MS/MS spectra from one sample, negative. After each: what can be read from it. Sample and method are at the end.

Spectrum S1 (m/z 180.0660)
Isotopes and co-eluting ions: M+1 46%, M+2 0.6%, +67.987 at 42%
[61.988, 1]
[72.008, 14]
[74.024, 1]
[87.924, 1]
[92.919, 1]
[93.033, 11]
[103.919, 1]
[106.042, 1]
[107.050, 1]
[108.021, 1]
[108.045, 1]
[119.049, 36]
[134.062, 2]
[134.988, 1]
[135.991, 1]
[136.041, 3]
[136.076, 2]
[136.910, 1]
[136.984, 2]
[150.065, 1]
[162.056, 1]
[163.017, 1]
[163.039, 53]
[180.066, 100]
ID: [M-H]- of Tyrosine (C9H11NO3); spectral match. NC(Cc1ccc(O)cc1)C(=O)O Alternative with the same formula: 3-Hydroxyphenylalanine (NC(Cc1cccc(O)c1)C(=O)O). Class: Organic acids and derivatives / Carboxylic acids and derivatives. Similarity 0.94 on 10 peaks. Elutes at 2.9 min. Energy setting: 40.

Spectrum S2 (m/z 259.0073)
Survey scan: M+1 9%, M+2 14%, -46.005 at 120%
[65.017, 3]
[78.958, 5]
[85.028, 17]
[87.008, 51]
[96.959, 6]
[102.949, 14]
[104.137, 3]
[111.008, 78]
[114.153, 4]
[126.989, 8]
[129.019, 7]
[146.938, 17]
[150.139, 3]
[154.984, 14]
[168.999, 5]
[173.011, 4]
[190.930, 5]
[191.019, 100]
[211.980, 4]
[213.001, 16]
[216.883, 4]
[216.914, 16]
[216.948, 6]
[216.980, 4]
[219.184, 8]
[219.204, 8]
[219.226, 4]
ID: Ion formula C7H8NaO9-; adduct and structure open. Class: Carboxylic acids and derivatives. Another ion of the same compound would help confirm this. Elutes at 2.1 min. Energy setting: 40.

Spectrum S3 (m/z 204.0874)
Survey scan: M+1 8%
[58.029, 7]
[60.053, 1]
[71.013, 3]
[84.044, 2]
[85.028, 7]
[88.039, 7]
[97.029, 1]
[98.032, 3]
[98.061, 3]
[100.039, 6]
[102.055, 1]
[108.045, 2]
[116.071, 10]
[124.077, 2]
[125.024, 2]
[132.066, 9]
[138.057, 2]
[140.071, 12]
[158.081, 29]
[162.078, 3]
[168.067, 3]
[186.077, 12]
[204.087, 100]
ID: Tentative composition C8H14NO5-. Elutes at 2.1 min. Energy setting: 40.

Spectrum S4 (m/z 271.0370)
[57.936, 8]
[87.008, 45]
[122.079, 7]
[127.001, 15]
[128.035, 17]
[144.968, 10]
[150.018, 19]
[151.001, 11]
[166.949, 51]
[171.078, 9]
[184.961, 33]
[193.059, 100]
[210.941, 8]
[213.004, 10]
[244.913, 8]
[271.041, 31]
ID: Likely formula C8H14N2O5S ([M+Na-2H]-, ion C8H12N2NaO5S-). Class: Carboxylic acids and derivatives. Another ion of the same compound would help confirm this. Elutes at 2.1 min. Energy setting: 40.

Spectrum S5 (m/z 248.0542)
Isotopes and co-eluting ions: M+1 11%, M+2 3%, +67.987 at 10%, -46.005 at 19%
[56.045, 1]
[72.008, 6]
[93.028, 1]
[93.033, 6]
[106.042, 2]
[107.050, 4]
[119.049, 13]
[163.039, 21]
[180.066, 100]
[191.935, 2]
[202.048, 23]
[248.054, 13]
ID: Ion formula C10H11NNaO5-; adduct and structure open. Another ion of the same compound would help confirm this. Elutes at 2.9 min. Energy setting: 40.

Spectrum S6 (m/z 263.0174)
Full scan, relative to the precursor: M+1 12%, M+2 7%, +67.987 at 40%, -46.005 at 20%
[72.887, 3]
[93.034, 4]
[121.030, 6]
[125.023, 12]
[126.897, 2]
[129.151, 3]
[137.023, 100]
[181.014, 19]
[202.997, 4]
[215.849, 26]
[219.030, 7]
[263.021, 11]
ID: Ion formula C10H8NaO7-; adduct and structure open. Another ion of the same compound would help confirm this. Elutes at 4.7 min. Energy setting: 40.

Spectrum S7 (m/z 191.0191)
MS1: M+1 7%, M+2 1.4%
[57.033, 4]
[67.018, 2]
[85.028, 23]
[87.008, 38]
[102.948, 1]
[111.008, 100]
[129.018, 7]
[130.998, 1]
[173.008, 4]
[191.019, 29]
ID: [M-H]- of Citric acid (C6H8O7); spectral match. O=C(O)CC(O)(CC(=O)O)C(=O)O A positional isomer or stereoisomer could give the same spectrum. (Organic acids and derivatives > Carboxylic acids and derivatives). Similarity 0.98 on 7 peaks. Co-elutes with S2, which gives this ion as a fragment: possibly formed in the source. Elutes at 2.1 min. Energy setting: 40.

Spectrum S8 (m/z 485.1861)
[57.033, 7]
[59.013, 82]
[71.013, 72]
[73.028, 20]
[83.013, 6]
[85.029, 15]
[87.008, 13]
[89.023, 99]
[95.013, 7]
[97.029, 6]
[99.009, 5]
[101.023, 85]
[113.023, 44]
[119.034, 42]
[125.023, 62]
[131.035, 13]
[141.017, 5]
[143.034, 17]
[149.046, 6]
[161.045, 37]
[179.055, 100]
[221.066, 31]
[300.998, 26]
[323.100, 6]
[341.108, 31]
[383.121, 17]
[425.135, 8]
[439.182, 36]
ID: Ion formula C19H33O14-; adduct and structure open. Elutes at 4.8 min. Energy setting: 40.

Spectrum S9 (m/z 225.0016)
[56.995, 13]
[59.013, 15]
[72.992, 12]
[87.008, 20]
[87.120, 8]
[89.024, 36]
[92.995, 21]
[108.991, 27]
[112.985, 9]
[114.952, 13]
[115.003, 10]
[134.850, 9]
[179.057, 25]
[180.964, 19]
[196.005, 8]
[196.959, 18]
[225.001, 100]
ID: Ion formula C7H6NaO7-; adduct and structure open. Another ion of the same compound would help confirm this. Elutes at 2.1 min. Energy setting: 40.

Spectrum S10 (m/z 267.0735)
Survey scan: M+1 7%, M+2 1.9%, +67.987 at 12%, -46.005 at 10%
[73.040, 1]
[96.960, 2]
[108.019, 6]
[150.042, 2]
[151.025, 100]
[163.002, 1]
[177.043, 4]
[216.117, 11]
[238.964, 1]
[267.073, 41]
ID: Ion formula C10H11N4O5-; adduct and structure open. Class: Purine nucleosides. Elutes at 4.7 min. Energy setting: 40.

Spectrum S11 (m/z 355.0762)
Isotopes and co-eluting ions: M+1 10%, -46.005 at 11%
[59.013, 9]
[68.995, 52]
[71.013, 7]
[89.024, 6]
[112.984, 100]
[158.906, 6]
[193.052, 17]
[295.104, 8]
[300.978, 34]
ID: Ion formula C12H14F3N2O7-; adduct and structure open. Another ion of the same compound would help confirm this. Elutes at 4.9 min. Energy setting: 40.

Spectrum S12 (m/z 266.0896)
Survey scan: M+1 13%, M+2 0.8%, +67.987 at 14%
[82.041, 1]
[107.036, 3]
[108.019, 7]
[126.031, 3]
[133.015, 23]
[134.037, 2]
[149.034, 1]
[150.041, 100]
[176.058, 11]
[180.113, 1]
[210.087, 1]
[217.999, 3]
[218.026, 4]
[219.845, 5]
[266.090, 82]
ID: C10H13N5O4, seen as [M-H]-. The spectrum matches 2'-Deoxyguanosine, N=c1nc(O)c2ncn(C3CC(O)C(CO)O3)c2[nH]1 (MSI level 2). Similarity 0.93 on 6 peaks. Elutes at 4.5 min. Energy setting: 40.

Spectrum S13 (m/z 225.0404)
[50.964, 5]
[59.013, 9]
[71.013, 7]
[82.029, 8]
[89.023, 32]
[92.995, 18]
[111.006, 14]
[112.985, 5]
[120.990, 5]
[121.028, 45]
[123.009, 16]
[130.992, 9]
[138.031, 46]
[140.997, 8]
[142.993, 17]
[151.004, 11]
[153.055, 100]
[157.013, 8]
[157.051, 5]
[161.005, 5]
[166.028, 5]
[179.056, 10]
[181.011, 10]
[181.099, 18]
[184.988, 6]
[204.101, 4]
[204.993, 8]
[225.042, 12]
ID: Ion formula C10H9O6-; adduct and structure open. Elutes at 4.9 min. Energy setting: 40.

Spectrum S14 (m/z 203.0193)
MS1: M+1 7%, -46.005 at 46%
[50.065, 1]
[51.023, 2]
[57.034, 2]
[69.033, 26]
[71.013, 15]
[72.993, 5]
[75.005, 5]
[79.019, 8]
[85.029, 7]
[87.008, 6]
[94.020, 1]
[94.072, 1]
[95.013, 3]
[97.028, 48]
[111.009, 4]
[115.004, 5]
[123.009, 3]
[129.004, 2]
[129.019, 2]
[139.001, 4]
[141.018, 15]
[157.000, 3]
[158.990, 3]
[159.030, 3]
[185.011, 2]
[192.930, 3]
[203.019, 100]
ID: Ion formula C7H7O7-; adduct and structure open. Elutes at 2.1 min. Energy setting: 40.

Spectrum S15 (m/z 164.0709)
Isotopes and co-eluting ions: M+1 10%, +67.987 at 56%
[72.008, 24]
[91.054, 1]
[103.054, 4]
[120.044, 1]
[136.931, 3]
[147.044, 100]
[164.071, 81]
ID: [M-H]- of C9H11NO2: Phenylalanine, NC(Cc1ccccc1)C(=O)O. Class: Carboxylic acids and derivatives. Elutes at 4.9 min. Energy setting: 40.
Candidates for C9H11NO2 [M-H]-, with the chance of each: Phenylalanine, NC(Cc1ccccc1)C(=O)O 97%; not listed 3%

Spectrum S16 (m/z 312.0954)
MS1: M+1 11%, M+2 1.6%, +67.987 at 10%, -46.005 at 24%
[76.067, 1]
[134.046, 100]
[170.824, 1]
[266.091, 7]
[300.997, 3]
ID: Ion formula C11H14N5O6-; adduct and structure open. Elutes at 3.4 min. Energy setting: 40.

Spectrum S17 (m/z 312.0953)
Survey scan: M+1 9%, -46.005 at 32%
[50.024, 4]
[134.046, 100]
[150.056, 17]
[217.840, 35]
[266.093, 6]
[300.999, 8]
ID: Ion formula C11H14N5O6-; adduct and structure open. Elutes at 2.3 min. Energy setting: 40.

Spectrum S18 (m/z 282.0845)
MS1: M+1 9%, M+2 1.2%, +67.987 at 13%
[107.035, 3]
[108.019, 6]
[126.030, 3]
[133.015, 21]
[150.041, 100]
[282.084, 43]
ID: Guanosine, C10H13N5O5, [M-H]-, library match (level 2). SMILES n1c(O)c2ncn(C3OC(CO)C(O)C3O)c2[nH]c1=N. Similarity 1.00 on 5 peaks. Elutes at 4.1 min. Energy setting: 40.

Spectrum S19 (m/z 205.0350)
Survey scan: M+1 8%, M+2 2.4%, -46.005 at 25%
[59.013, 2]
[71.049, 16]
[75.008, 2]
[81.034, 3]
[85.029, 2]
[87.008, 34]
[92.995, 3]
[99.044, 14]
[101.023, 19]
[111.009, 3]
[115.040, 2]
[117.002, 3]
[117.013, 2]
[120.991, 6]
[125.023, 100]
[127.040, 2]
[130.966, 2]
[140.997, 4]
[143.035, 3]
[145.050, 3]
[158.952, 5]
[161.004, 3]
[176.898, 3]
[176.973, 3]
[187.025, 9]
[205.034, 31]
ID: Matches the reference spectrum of 2-methylcitrate. Formula C7H10O7, ion [M-H]-, structure CC(C(=O)O)C(O)(CC(=O)O)C(=O)O. No standard was run, so an isomer is possible. Belongs to Carboxylic acids and derivatives. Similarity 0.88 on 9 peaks. Elutes at 3.6 min. Energy setting: 40.

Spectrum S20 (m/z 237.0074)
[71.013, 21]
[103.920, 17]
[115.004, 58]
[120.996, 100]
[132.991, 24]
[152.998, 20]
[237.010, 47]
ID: Ion formula C7H9O7S-; adduct and structure open. Elutes at 3.1 min. Energy setting: 40.

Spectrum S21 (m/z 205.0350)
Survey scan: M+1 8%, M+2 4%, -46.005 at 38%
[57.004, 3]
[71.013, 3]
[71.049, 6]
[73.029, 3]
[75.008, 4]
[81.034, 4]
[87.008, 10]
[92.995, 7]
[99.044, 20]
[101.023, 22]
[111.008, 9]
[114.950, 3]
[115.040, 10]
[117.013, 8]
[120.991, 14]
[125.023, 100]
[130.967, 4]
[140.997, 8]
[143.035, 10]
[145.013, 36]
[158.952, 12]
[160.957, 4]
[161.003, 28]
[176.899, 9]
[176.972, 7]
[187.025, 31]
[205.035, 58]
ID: Ion formula C7H9O7-; adduct and structure open. Class: Carboxylic acids and derivatives. Elutes at 2.8 min. Energy setting: 40.

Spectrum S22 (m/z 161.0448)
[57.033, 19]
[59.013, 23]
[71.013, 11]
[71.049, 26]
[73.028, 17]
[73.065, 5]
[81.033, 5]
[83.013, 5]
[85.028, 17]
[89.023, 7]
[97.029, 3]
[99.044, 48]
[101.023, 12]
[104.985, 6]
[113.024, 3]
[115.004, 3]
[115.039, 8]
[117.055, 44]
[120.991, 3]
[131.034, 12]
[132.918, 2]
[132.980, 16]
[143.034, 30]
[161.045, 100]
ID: Ion formula C6H9O5-; adduct and structure open. Class: Fatty Acyls. Elutes at 2.5 min. Energy setting: 40.

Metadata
Species: Triticum aestivum
MS platform: Thermo Q Exactive HF-X Orbitrap
Study design: Two high-quality wheat cultivars with different processing quality were compared by untargeted metabolomics of mature grains. The design compares cultivar ZM7698 with ZM22 (the control), with six replicates each, in positive and negative ionisation modes.
Strain: Zhengmai 7698
Material: grain
Method: negative polarity, C18
Extract: 80% methanol
Sample: sample source: wheat grains
Study: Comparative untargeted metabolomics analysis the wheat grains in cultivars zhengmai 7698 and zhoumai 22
